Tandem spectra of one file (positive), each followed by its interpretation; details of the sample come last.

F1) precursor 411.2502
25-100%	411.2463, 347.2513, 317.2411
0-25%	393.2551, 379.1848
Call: Not annotated. RT 9.9 min.

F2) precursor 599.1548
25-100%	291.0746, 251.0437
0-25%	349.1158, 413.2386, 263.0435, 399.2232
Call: Ion C30H33O9P2+, likely [M+H]+ of C30H32O9P2; structure open. RT 9.8 min.
Chance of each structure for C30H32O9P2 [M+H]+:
  CC(COP(=O)(Oc1ccccc1)Oc1ccccc1)OC(C)COP(=O)(Oc1ccccc1)Oc1ccccc1, p=0.11
  O=P(OCCCOCCCOP(=O)(Oc1ccccc1)Oc1ccccc1)(Oc1ccccc1)Oc1ccccc1 (in silico), p=0.06
  CC(COCC(C)OP(=O)(Oc1ccccc1)Oc1ccccc1)OP(=O)(Oc1ccccc1)Oc1ccccc1 (in silico), p=0.04
  something else, p=0.79

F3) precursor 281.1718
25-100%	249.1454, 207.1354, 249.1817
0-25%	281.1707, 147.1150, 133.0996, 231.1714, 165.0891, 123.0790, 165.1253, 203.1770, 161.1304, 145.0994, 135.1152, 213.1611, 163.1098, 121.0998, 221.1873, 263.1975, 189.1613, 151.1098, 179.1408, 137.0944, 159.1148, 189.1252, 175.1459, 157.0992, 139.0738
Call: Composition C16H25O4+; not identified further. RT 9.6 min.

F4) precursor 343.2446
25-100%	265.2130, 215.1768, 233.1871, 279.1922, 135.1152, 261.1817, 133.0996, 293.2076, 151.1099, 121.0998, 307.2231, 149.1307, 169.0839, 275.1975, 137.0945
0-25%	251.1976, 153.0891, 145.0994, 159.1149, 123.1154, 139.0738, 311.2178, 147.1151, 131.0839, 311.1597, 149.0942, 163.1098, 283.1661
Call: Composition C19H35O5+; not identified further. RT 9.7 min.

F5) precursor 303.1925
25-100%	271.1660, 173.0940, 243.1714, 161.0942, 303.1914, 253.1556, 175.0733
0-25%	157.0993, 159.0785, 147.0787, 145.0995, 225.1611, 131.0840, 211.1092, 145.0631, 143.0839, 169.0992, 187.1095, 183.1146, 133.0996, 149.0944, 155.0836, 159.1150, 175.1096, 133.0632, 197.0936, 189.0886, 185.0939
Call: Main product ions: 271.1660 C18H23O2+, 243.1714 C17H23O+, 173.0940 C12H13O+, 161.0942 C11H13O+. Composition C19H27O3+; not identified further. RT 9.7 min.

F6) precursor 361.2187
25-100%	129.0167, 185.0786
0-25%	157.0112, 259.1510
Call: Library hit: Tributyl citrate; C18H32O7; [M+H]+; CCCCOC(=O)CC(O)(CC(=O)OCCCC)C(=O)OCCCC. RT 9.8 min.

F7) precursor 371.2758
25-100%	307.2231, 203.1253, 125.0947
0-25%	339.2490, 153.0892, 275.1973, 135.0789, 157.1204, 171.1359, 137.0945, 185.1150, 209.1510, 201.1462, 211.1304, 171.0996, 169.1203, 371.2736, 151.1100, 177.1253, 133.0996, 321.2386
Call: Fragments: 307.2231 C19H31O3+, 203.1253 C10H19O4+. Ion C21H39O5+, likely [M+H]+ of C21H38O5; structure open. RT 9.9 min.

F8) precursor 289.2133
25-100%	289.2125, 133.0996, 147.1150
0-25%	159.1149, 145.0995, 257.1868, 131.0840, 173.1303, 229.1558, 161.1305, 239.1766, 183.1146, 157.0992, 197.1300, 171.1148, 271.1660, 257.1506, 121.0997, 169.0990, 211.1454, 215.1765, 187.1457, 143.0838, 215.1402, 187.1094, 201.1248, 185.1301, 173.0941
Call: Composition C19H29O2+; not identified further. RT 9.5 min.

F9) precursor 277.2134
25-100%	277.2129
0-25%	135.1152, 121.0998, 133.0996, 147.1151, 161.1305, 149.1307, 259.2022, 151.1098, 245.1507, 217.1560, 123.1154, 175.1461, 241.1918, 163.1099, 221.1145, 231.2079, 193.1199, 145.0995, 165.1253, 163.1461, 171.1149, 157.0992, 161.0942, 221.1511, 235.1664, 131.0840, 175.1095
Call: Composition C18H29O2+; not identified further. RT 9.9 min.

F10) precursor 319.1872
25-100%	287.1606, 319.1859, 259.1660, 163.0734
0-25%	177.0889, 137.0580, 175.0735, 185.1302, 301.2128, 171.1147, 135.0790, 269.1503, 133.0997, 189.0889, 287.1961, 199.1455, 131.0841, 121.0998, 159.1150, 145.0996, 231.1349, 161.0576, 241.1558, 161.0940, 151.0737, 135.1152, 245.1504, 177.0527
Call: Composition C19H27O4+; not identified further. RT 9.8 min.

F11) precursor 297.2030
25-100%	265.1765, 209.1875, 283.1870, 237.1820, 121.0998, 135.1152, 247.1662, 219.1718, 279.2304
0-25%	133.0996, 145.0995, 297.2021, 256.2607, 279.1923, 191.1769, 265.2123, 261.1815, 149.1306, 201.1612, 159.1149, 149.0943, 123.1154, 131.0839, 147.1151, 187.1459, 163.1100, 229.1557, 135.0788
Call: Composition C17H29O4+; not identified further. RT 9.8 min.

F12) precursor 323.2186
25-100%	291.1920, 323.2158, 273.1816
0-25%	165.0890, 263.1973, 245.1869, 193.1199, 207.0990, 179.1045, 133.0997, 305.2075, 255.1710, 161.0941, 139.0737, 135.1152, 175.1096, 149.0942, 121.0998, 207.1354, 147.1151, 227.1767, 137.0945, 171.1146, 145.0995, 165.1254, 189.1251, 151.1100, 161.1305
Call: Unassigned. RT 9.6 min.

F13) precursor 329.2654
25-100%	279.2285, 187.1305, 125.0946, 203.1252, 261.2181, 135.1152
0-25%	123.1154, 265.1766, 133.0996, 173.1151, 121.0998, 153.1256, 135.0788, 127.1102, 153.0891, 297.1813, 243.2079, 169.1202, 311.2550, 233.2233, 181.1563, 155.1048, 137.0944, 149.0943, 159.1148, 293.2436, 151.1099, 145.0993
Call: Ion C19H37O4+, likely [M+H]+ of C19H36O4; structure open. RT 9.9 min.

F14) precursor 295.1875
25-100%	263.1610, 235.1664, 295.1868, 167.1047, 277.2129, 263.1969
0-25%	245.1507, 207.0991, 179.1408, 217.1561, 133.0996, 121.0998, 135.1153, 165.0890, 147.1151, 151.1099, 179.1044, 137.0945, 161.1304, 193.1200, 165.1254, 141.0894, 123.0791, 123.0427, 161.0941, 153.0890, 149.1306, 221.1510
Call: Main product ions: 263.1610 C16H23O3+, 245.1507 C16H21O2+, 235.1664 C15H23O2+, 207.0991 C12H15O3+, 179.1408 C12H19O+, 167.1047 C10H15O2+. Composition C17H27O4+; not identified further. RT 9.6 min.

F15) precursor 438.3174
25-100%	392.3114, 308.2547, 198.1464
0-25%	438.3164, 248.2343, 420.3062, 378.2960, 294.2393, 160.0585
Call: Ion C25H44NO5+, likely [M+H]+ of C25H43NO5; structure open. RT 9.7 min.

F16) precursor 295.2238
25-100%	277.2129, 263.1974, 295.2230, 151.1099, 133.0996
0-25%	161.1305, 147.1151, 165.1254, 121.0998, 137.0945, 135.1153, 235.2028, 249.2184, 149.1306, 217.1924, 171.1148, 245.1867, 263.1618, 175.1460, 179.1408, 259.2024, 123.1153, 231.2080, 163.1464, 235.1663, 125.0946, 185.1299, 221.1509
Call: Composition C18H31O3+; not identified further. RT 9.8 min.

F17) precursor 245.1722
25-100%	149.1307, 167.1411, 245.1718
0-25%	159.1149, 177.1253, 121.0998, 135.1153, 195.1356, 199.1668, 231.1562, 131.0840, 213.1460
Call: Composition C13H25O4+; not identified further. RT 9.6 min.

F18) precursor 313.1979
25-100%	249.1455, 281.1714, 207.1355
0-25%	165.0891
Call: Tentative composition C17H29O5+. RT 9.6 min.

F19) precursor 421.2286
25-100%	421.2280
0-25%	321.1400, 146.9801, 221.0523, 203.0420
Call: Ion C18H39NaO7P+, likely [M+Na]+ of C18H39O7P; structure open. RT 9.6 min.
Chance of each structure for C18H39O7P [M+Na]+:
  Tri(butoxyethyl)phosphate, CCCCOCCOP(=O)(OCCOCCCC)OCCOCCCC, p=0.17
  something else, p=0.83

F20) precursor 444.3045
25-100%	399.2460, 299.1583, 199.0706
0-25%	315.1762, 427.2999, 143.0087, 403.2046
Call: Unassigned. RT 9.7 min.

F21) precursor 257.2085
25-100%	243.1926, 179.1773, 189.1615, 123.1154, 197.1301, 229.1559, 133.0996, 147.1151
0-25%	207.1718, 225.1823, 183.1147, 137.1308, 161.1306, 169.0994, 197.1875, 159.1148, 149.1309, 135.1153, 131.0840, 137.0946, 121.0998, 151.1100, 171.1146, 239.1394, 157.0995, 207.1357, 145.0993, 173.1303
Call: Ion C15H29O3+, likely [M+H]+ of C15H28O3; structure open. RT 9.7 min.

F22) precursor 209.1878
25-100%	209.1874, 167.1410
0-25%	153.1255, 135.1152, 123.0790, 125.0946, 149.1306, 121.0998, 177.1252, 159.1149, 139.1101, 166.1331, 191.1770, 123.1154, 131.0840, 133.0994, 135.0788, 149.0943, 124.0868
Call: Ion C14H25O+, likely [M+H]+ of C14H24O; structure open. RT 9.7 min.

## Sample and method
Instrument: Orbitrap Fusion
Preparation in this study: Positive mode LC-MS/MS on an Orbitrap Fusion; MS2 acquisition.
Method: positive mode, MS2, Orbitrap Fusion
Dataset: DOM Interlab-LCMS 2021 - lab20
